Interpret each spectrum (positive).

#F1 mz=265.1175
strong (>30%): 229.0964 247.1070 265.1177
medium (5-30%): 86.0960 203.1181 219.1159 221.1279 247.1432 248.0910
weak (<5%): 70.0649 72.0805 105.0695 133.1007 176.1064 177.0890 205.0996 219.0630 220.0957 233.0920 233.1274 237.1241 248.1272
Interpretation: C13H17N2O4+; most likely C13H16N2O4 as [M+H]+. No structure assigned. (p = 0.70). Elutes at 216 s.
Assigned peaks: 265.1177: C13H17N2O4+ (precursor) | 248.0910: C13H14NO4+ (loss of NH3) | 247.1070: C13H15N2O3+ (loss of H2O) | 233.0920: C12H13N2O3+ (loss of CH4O) | 229.0964: C13H13N2O2+ (loss of 2 H2O) | 221.1279: C12H17N2O2+ (loss of CO2) | 220.0957: C12H14NO3+ (loss of CH3NO) | 203.1181: C12H15N2O+ (loss of CH2O3) | 86.0960: C5H12N+ (loss of C8H5NO4)

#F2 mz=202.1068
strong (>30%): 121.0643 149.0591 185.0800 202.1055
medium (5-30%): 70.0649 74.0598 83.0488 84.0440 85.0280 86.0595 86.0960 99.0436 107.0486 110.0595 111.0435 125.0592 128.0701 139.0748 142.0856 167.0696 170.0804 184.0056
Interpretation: The ion is C9H16NO4+. (p = 0.97). Elutes at 217 s.
Assigned peaks: 202.1055: C9H16NO4+ (precursor) | 185.0800: C9H13O4+ (loss of NH3) | 170.0804: C8H12NO3+ (loss of CH4O) | 167.0696: C9H11O3+ (loss of H2O + NH3) | 149.0591: C9H9O2+ (loss of 2 H2O + NH3) | 142.0856: C7H12NO2+ (loss of C2H4O2) | 139.0748: C8H11O2+ (loss of CH5NO2) | 128.0701: C6H10NO2+ (loss of C3H6O2) | 125.0592: C7H9O2+ (loss of C2H7NO2) | 121.0643: C8H9O+ (loss of CH7NO3) | 111.0435: C6H7O2+ (loss of C3H9NO2) | 110.0595: C6H8NO+ (loss of C3H8O3) | 107.0486: C7H7O+ (loss of C2H9NO3) | 99.0436: C5H7O2+ (loss of C4H9NO2) | 86.0960: C5H12N+ (loss of C4H4O4) | 86.0595: C4H8NO+ (loss of C5H8O3) | 85.0280: C4H5O2+ (loss of C5H11NO2) | 84.0440: C4H6NO+ (loss of C5H10O3) | 83.0488: C5H7O+ (loss of C4H9NO3) | 74.0598: C3H8NO+ (loss of C6H8O3) | 70.0649: C4H8N+ (loss of C5H8O4)

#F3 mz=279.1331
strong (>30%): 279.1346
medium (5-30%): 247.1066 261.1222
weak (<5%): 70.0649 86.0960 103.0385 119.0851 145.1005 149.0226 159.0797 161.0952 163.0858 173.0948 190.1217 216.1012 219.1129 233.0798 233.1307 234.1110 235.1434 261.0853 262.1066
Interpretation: The ion is C14H19N2O4+. (p = 0.95). Elutes at 217 s.
Assigned peaks: 279.1346: C14H19N2O4+ (precursor) | 262.1066: C14H16NO4+ (loss of NH3) | 261.1222: C14H17N2O3+ (loss of H2O) | 247.1066: C13H15N2O3+ (loss of CH4O) | 235.1434: C13H19N2O2+ (loss of CO2) | 234.1110: C13H16NO3+ (loss of CH3NO) | 233.0798: C13H13O4+ (loss of CH6N2) | 219.1129: C12H15N2O2+ (loss of C2H4O2) | 216.1012: C13H14NO2+ (loss of CH5NO2) | 190.1217: C12H16NO+ (loss of C2H3NO3) | 173.0948: C12H13O+ (loss of C2H6N2O3) | 163.0858: C9H11N2O+ (loss of C5H8O3) | 161.0952: C11H13O+ (loss of C3H6N2O3) | 159.0797: C11H11O+ (loss of C3H8N2O3) | 149.0226: C8H5O3+ (loss of C6H14N2O) | 145.1005: C11H13+ (loss of C3H6N2O4) | 119.0851: C9H11+ (loss of C5H8N2O4) | 103.0385: C4H7O3+ (loss of C10H12N2O) | 86.0960: C5H12N+ (loss of C9H7NO4) | 70.0649: C4H8N+

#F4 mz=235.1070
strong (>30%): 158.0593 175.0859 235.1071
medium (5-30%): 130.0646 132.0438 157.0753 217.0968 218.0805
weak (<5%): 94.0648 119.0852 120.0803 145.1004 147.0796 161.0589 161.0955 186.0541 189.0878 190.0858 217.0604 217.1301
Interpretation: The ion is C12H15N2O3+. (p = 1.00). Elutes at 218 s.
Assigned peaks: 235.1071: C12H15N2O3+ (precursor) | 218.0805: C12H12NO3+ (loss of NH3) | 217.0968: C12H13N2O2+ (loss of H2O) | 175.0859: C10H11N2O+ (loss of C2H4O2) | 158.0593: C10H8NO+ (loss of C2H7NO2) | 157.0753: C10H9N2+ (loss of C2H6O3) | 132.0438: C8H6NO+ (loss of C4H9NO2) | 130.0646: C9H8N+ (loss of C3H7NO3)

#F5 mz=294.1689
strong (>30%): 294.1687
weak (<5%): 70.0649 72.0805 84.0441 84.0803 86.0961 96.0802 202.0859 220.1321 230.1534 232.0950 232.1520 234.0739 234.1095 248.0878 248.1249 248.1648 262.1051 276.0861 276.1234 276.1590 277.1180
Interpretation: The ion is C16H24NO4+. (p = 0.91). Elutes at 219 s.
Assigned peaks: 294.1687: C16H24NO4+ (precursor) | 276.1590: C16H22NO3+ (loss of H2O) | 248.1648: C15H22NO2+ (loss of CH2O2) | 232.0950: C13H14NO3+ (loss of C3H10O) | 230.1534: C15H20NO+ (loss of CH2O2 + H2O) | 220.1321: C13H18NO2+ (loss of C3H6O2) | 96.0802: C6H10N+ (loss of C10H14O4) | 86.0961: C5H12N+ | 84.0803: C5H10N+ | 84.0441: C4H6NO+ | 72.0805: C4H10N+ | 70.0649: C4H8N+

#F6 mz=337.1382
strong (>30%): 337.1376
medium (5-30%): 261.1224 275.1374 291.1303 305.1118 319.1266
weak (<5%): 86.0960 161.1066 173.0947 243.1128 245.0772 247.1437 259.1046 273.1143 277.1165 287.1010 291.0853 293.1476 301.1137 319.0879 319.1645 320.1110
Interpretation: The ion is C16H21N2O6+. (p = 0.99). Elutes at 219 s.
Assigned peaks: 337.1376: C16H21N2O6+ (precursor) | 320.1110: C16H18NO6+ (loss of NH3) | 319.1266: C16H19N2O5+ (loss of H2O) | 305.1118: C15H17N2O5+ (loss of CH4O) | 293.1476: C15H21N2O4+ (loss of CO2) | 291.0853: C15H15O6+ (loss of CH6N2) | 287.1010: C15H15N2O4+ (loss of CH6O2) | 277.1165: C14H17N2O4+ (loss of C2H4O2) | 275.1374: C15H19N2O3+ (loss of CH2O3) | 261.1224: C14H17N2O3+ (loss of C2H4O3) | 259.1046: C11H17NO6+• | 247.1437: C14H19N2O2+ (loss of C2H2O4) | 245.0772: C9H13N2O6+ (loss of C7H8) | 243.1128: C14H15N2O2+ (loss of C2H6O4) | 173.0947: C12H13O+ (loss of C4H8N2O5) | 161.1066: C10H13N2+ (loss of C6H8O6) | 86.0960: C5H12N+

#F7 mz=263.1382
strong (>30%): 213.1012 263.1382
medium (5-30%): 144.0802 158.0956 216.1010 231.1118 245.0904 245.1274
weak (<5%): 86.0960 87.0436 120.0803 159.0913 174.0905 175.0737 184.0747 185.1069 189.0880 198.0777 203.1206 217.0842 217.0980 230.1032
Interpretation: The ion is C14H19N2O3+. (p = 1.00). Elutes at 220 s.
Assigned peaks: 263.1382: C14H19N2O3+ (precursor) | 245.1274: C14H17N2O2+ (loss of H2O) | 231.1118: C13H15N2O2+ (loss of CH4O) | 217.0980: C12H13N2O2+ (loss of C2H6O) | 217.0842: C13H13O3+ (loss of CH6N2) | 216.1010: C13H14NO2+ (loss of CH5NO) | 213.1012: C13H13N2O+ (loss of CH6O2) | 185.1069: C12H13N2+ (loss of C2H6O3) | 184.0747: C12H10NO+ (loss of C2H9NO2) | 175.0737: C11H11O2+ (loss of C3H8N2O) | 174.0905: C11H12NO+ (loss of C3H7NO2) | 159.0913: C10H11N2+ (loss of C4H8O3) | 158.0956: C11H12N+ (loss of C3H7NO3) | 144.0802: C10H10N+ (loss of C4H9NO3) | 120.0803: C8H10N+ (loss of C6H9NO3) | 87.0436: C4H7O2+ (loss of C10H12N2O) | 86.0960: C5H12N+ (loss of C9H7NO3)

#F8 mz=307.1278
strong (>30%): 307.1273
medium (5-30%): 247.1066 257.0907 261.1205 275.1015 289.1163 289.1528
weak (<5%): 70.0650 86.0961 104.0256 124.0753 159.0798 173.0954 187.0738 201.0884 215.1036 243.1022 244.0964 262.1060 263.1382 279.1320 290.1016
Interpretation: The ion is C15H19N2O5+. (p = 1.00). Elutes at 221 s.
Assigned peaks: 307.1273: C15H19N2O5+ (precursor) | 290.1016: C15H16NO5+ (loss of NH3) | 289.1163: C15H17N2O4+ (loss of H2O) | 279.1320: C14H19N2O4+ (loss of CO) | 275.1015: C14H15N2O4+ (loss of CH4O) | 263.1382: C14H19N2O3+ (loss of CO2) | 262.1060: C14H16NO4+ (loss of CH3NO) | 257.0907: C14H13N2O3+ (loss of CH6O2) | 247.1066: C13H15N2O3+ (loss of C2H4O2) | 244.0964: C14H14NO3+ (loss of CH5NO2) | 215.1036: C9H15N2O4+ (loss of C6H4O) | 187.0738: C12H11O2+ (loss of C3H8N2O3) | 173.0954: C12H13O+ (loss of C3H6N2O4) | 159.0798: C11H11O+ (loss of C4H8N2O4) | 124.0753: C7H10NO+ (loss of C8H9NO4) | 104.0256: C7H4O+• | 86.0961: C5H12N+ | 70.0650: C4H8N+

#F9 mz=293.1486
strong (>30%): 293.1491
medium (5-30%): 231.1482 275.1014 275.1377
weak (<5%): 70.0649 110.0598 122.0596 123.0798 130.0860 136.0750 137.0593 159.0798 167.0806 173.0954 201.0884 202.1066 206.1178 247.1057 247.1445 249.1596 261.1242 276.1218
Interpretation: The ion is C15H21N2O4+. (p = 0.99). Elutes at 221 s.
Assigned peaks: 293.1491: C15H21N2O4+ (precursor) | 276.1218: C15H18NO4+ (loss of NH3) | 275.1377: C15H19N2O3+ (loss of H2O) | 261.1242: C14H17N2O3+ (loss of CH4O) | 249.1596: C14H21N2O2+ (loss of CO2) | 247.1445: C14H19N2O2+ (loss of CH2O2) | 247.1057: C13H15N2O3+ (loss of C2H6O) | 231.1482: C14H19N2O+ (loss of CH2O3) | 206.1178: C12H16NO2+ (loss of C3H5NO2) | 202.1066: C9H16NO4+ (loss of C6H5N) | 173.0954: C12H13O+ (loss of C3H8N2O3) | 167.0806: C8H11N2O2+ (loss of C7H10O2) | 159.0798: C11H11O+ (loss of C4H10N2O3) | 137.0593: C8H9O2+ (loss of C7H12N2O2) | 136.0750: C8H10NO+ (loss of C7H11NO3) | 130.0860: C6H12NO2+ (loss of C9H9NO2) | 123.0798: C8H11O+ (loss of C7H10N2O3) | 122.0596: C7H8NO+ (loss of C8H13NO3) | 110.0598: C6H8NO+ (loss of C9H13NO3) | 70.0649: C4H8N+

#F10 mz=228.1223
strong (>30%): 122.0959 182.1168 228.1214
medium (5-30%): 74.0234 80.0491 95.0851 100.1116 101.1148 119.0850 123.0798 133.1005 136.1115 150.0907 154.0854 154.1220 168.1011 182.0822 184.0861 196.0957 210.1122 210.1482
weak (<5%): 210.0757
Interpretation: C11H18NO4+; most likely C11H17NO4 as [M+H]+. No structure assigned. Likely class: Carboxylic acids and derivatives. (p = 0.87). Elutes at 222 s.
Structure candidates for C11H17NO4 [M+H]+, most likely first: C=C(C)C1CNC(C(=O)O)C1CC(=O)OC (in silico), p=15% | something else, p=85%
Assigned peaks: 228.1214: C11H18NO4+ (precursor) | 210.1122: C11H16NO3+ (loss of H2O) | 196.0957: C10H14NO3+ (loss of CH4O) | 182.1168: C10H16NO2+ (loss of CH2O2) | 168.1011: C9H14NO2+ (loss of C2H4O2) | 154.1220: C9H16NO+ (loss of C2H2O3) | 154.0854: C8H12NO2+ (loss of C3H6O2) | 150.0907: C9H12NO+ (loss of C2H6O3) | 136.1115: C9H14N+ (loss of C2H4O4) | 133.1005: C10H13+ (loss of CH5NO4) | 123.0798: C8H11O+ (loss of C3H7NO3) | 122.0959: C8H12N+ (loss of C3H6O4) | 119.0850: C9H11+ (loss of C2H7NO4) | 100.1116: C6H14N+ (loss of C5H4O4) | 95.0851: C7H11+ (loss of C4H7NO4) | 80.0491: C5H6N+ (loss of C6H12O4) | 74.0234: C2H4NO2+ (loss of C9H14O2)

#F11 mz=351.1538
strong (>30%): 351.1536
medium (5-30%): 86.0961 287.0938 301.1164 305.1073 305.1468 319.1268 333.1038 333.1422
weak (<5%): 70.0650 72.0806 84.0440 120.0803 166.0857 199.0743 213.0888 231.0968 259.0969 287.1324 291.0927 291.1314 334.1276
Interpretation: The ion is C17H23N2O6+. (p = 0.99). Elutes at 222 s.
Assigned peaks: 351.1536: C17H23N2O6+ (precursor) | 334.1276: C17H20NO6+ (loss of NH3) | 333.1422: C17H21N2O5+ (loss of H2O) | 319.1268: C16H19N2O5+ (loss of CH4O) | 305.1468: C16H21N2O4+ (loss of CH2O2) | 301.1164: C16H17N2O4+ (loss of CH6O2) | 291.1314: C15H19N2O4+ (loss of C2H4O2) | 259.0969: C15H15O4+ (loss of C2H8N2O2) | 231.0968: C9H15N2O5+ (loss of C8H8O) | 199.0743: C13H11O2+ (loss of C4H12N2O4) | 166.0857: C9H12NO2+ (loss of C8H11NO4) | 120.0803: C8H10N+ | 86.0961: C5H12N+ | 84.0440: C4H6NO+ | 72.0806: C4H10N+ | 70.0650: C4H8N+

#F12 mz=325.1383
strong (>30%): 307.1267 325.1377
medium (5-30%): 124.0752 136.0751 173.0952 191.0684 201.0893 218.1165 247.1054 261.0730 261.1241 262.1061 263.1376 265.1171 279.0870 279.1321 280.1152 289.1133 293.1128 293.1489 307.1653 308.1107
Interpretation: The ion is C15H21N2O6+. (p = 1.00). Elutes at 222 s.
Assigned peaks: 325.1377: C15H21N2O6+ (precursor) | 308.1107: C15H18NO6+ (loss of NH3) | 307.1267: C15H19N2O5+ (loss of H2O) | 293.1128: C14H17N2O5+ (loss of CH4O) | 279.1321: C14H19N2O4+ (loss of CH2O2) | 279.0870: C14H15O6+ (loss of CH6N2) | 265.1171: C13H17N2O4+ (loss of C2H4O2) | 263.1376: C14H19N2O3+ (loss of CH2O3) | 262.1061: C14H16NO4+ (loss of CH5NO2) | 261.1241: C14H17N2O3+ (loss of CH2O2 + H2O) | 247.1054: C13H15N2O3+ (loss of C2H6O3) | 218.1165: C13H16NO2+ (loss of C2H5NO4) | 201.0893: C13H13O2+ (loss of C2H8N2O4) | 173.0952: C12H13O+ (loss of C3H8N2O5) | 136.0751: C8H10NO+ (loss of C7H11NO5) | 124.0752: C7H10NO+

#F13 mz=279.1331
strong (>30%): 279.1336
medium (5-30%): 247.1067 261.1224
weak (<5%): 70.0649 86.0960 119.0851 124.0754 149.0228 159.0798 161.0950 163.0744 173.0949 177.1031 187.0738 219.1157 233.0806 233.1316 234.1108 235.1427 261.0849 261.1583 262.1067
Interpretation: The ion is C14H19N2O4+. (p = 0.91). Elutes at 223 s.
Assigned peaks: 279.1336: C14H19N2O4+ (precursor) | 262.1067: C14H16NO4+ (loss of NH3) | 261.1224: C14H17N2O3+ (loss of H2O) | 247.1067: C13H15N2O3+ (loss of CH4O) | 235.1427: C13H19N2O2+ (loss of CO2) | 234.1108: C13H16NO3+ (loss of CH3NO) | 233.0806: C13H13O4+ (loss of CH6N2) | 187.0738: C12H11O2+ (loss of C2H8N2O2) | 177.1031: C10H13N2O+ (loss of C4H6O3) | 173.0949: C12H13O+ (loss of C2H6N2O3) | 163.0744: C10H11O2+ (loss of C4H8N2O2) | 161.0950: C11H13O+ (loss of C3H6N2O3) | 159.0798: C11H11O+ (loss of C3H8N2O3) | 149.0228: C8H5O3+ (loss of C6H14N2O) | 124.0754: C7H10NO+ (loss of C7H9NO3) | 119.0851: C9H11+ (loss of C5H8N2O4) | 86.0960: C5H12N+ (loss of C9H7NO4) | 70.0649: C4H8N+

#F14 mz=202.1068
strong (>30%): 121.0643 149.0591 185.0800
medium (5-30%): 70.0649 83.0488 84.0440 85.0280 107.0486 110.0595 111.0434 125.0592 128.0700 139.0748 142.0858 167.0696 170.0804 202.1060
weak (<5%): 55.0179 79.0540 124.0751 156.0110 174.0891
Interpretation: The ion is C9H16NO4+. (p = 0.97). Elutes at 223 s.
Assigned peaks: 202.1060: C9H16NO4+ (precursor) | 185.0800: C9H13O4+ (loss of NH3) | 170.0804: C8H12NO3+ (loss of CH4O) | 167.0696: C9H11O3+ (loss of H2O + NH3) | 149.0591: C9H9O2+ (loss of 2 H2O + NH3) | 142.0858: C7H12NO2+ (loss of C2H4O2) | 139.0748: C8H11O2+ (loss of CH5NO2) | 128.0700: C6H10NO2+ (loss of C3H6O2) | 125.0592: C7H9O2+ (loss of C2H7NO2) | 124.0751: C7H10NO+ (loss of C2H6O3) | 121.0643: C8H9O+ (loss of CH7NO3) | 111.0434: C6H7O2+ (loss of C3H9NO2) | 110.0595: C6H8NO+ (loss of C3H8O3) | 107.0486: C7H7O+ (loss of C2H9NO3) | 85.0280: C4H5O2+ (loss of C5H11NO2) | 84.0440: C4H6NO+ (loss of C5H10O3) | 83.0488: C5H7O+ (loss of C4H9NO3) | 70.0649: C4H8N+ (loss of C5H8O4) | 55.0179: C3H3O+ (loss of C6H13NO3)

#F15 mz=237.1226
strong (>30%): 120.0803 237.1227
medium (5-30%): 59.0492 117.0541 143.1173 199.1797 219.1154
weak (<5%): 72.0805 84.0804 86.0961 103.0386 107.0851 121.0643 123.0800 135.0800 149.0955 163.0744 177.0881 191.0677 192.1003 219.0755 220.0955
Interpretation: The ion is C12H17N2O3+. Likely class: Carboxylic acids and derivatives. (p = 1.00). Elutes at 224 s.
Assigned peaks: 237.1227: C12H17N2O3+ (precursor) | 135.0800: C9H11O+ (loss of C3H6N2O2) | 120.0803: C8H10N+ (loss of C4H7NO3) | 117.0541: C5H9O3+ (loss of C7H8N2) | 86.0961: C5H12N+ (loss of C7H5NO3) | 84.0804: C5H10N+ (loss of C7H7NO3) | 59.0492: C3H7O+ (loss of C9H10N2O2)

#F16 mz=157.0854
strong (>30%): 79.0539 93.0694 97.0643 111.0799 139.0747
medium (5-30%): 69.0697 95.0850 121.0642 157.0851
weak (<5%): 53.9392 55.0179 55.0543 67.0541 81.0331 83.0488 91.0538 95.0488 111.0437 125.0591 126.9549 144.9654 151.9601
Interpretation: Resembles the [M+H-H2O]+ spectrum of Sebacic acid (O=C(O)CCCCCCCCC(=O)O, m/z 185.1172); the precursor differs by -C2H4. That gives C8H13O3+. Treat the relationship as a lead only. Elutes at 225 s.
Assigned peaks: 157.0851: C8H13O3+ (precursor) | 139.0747: C8H11O2+ (loss of H2O) | 121.0642: C8H9O+ (loss of 2 H2O) | 111.0799: C7H11O+ (loss of CH2O2) | 111.0437: C6H7O2+ (loss of C2H6O) | 97.0643: C6H9O+ (loss of C2H4O2) | 95.0850: C7H11+ (loss of CH2O3) | 93.0694: C7H9+ (loss of CH2O2 + H2O) | 91.0538: C7H7+ (loss of CH6O3) | 83.0488: C5H7O+ (loss of C3H6O2) | 79.0539: C6H7+ (loss of C2H6O3) | 69.0697: C5H9+ (loss of C3H4O3) | 67.0541: C5H7+ (loss of C3H6O3) | 55.0179: C3H3O+ (loss of C5H10O2)

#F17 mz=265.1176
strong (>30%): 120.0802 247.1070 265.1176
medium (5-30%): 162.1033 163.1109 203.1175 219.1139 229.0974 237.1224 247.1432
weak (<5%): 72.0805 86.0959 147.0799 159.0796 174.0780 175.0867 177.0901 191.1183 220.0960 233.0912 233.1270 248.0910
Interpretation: The ion is C13H17N2O4+. May be an in-source fragment. (p = 0.99). Elutes at 225 s.
Assigned peaks: 265.1176: C13H17N2O4+ (precursor) | 248.0910: C13H14NO4+ (loss of NH3) | 247.1070: C13H15N2O3+ (loss of H2O) | 237.1224: C12H17N2O3+ (loss of CO) | 233.0912: C12H13N2O3+ (loss of CH4O) | 229.0974: C13H13N2O2+ (loss of 2 H2O) | 220.0960: C12H14NO3+ (loss of CH3NO) | 203.1175: C12H15N2O+ (loss of CH2O3) | 191.1183: C11H15N2O+ (loss of C2H2O3) | 175.0867: C10H11N2O+ (loss of C3H6O3) | 163.1109: C11H15O+ (loss of C2H2N2O3) | 159.0796: C11H11O+ (loss of C2H6N2O3) | 147.0799: C10H11O+ (loss of C3H6N2O3) | 120.0802: C8H10N+ (loss of C5H7NO4) | 86.0959: C5H12N+ (loss of C8H5NO4) | 72.0805: C4H10N+ (loss of C9H7NO4)

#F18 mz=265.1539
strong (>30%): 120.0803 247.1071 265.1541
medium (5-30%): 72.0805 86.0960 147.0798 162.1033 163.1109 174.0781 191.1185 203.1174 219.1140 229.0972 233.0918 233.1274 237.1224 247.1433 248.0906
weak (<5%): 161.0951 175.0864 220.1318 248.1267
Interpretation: C14H21N2O3+; most likely C14H20N2O3 as [M+H]+. No structure assigned. Likely class: Carboxylic acids and derivatives. (p = 0.94). Elutes at 225 s.
Assigned peaks: 265.1541: C14H21N2O3+ (precursor) | 248.1267: C14H18NO3+ (loss of NH3) | 247.1433: C14H19N2O2+ (loss of H2O) | 237.1224: C12H17N2O3+ (loss of C2H4) | 233.1274: C13H17N2O2+ (loss of CH4O) | 220.1318: C13H18NO2+ (loss of CH3NO) | 203.1174: C12H15N2O+ (loss of C2H6O2) | 191.1185: C11H15N2O+ (loss of C3H6O2) | 175.0864: C10H11N2O+ (loss of C4H10O2) | 163.1109: C11H15O+ (loss of C3H6N2O2) | 161.0951: C11H13O+ (loss of C3H8N2O2) | 147.0798: C10H11O+ (loss of C4H10N2O2) | 120.0803: C8H10N+ (loss of C6H11NO3) | 86.0960: C5H12N+ (loss of C9H9NO3) | 72.0805: C4H10N+ (loss of C10H11NO3)

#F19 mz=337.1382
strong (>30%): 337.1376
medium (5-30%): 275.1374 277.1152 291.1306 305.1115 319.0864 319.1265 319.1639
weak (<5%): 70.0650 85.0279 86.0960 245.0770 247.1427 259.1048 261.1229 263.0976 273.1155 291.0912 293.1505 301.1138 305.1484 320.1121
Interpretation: The ion is C16H21N2O6+. (p = 0.99). Elutes at 225 s.
Assigned peaks: 337.1376: C16H21N2O6+ (precursor) | 320.1121: C16H18NO6+ (loss of NH3) | 319.1265: C16H19N2O5+ (loss of H2O) | 305.1115: C15H17N2O5+ (loss of CH4O) | 293.1505: C15H21N2O4+ (loss of CO2) | 275.1374: C15H19N2O3+ (loss of CH2O3) | 261.1229: C14H17N2O3+ (loss of C2H4O3) | 259.1048: C11H17NO6+• | 247.1427: C14H19N2O2+ (loss of C2H2O4) | 245.0770: C9H13N2O6+ (loss of C7H8) | 86.0960: C5H12N+ | 85.0279: C4H5O2+ | 70.0650: C4H8N+

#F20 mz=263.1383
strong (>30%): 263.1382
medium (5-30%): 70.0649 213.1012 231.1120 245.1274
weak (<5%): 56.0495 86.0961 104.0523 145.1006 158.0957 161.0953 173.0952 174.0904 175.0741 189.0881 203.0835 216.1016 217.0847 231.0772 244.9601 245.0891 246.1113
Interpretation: The ion is C14H19N2O3+. (p = 0.97). Elutes at 225 s.
Assigned peaks: 263.1382: C14H19N2O3+ (precursor) | 246.1113: C14H16NO3+ (loss of NH3) | 245.1274: C14H17N2O2+ (loss of H2O) | 231.1120: C13H15N2O2+ (loss of CH4O) | 217.0847: C13H13O3+ (loss of CH6N2) | 216.1016: C13H14NO2+ (loss of CH5NO) | 213.1012: C13H13N2O+ (loss of CH6O2) | 175.0741: C11H11O2+ (loss of C3H8N2O) | 174.0904: C11H12NO+ (loss of C3H7NO2) | 173.0952: C12H13O+ (loss of C2H6N2O2) | 161.0953: C11H13O+ (loss of C3H6N2O2) | 158.0957: C11H12N+ (loss of C3H7NO3) | 145.1006: C11H13+ (loss of C3H6N2O3) | 86.0961: C5H12N+ (loss of C9H7NO3) | 70.0649: C4H8N+ (loss of C10H11NO3) | 56.0495: C3H6N+

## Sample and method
Source given for the study: environmental samples
Material: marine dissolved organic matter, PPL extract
Extract: PPL solid-phase extraction
Method: laboratory 16
Project: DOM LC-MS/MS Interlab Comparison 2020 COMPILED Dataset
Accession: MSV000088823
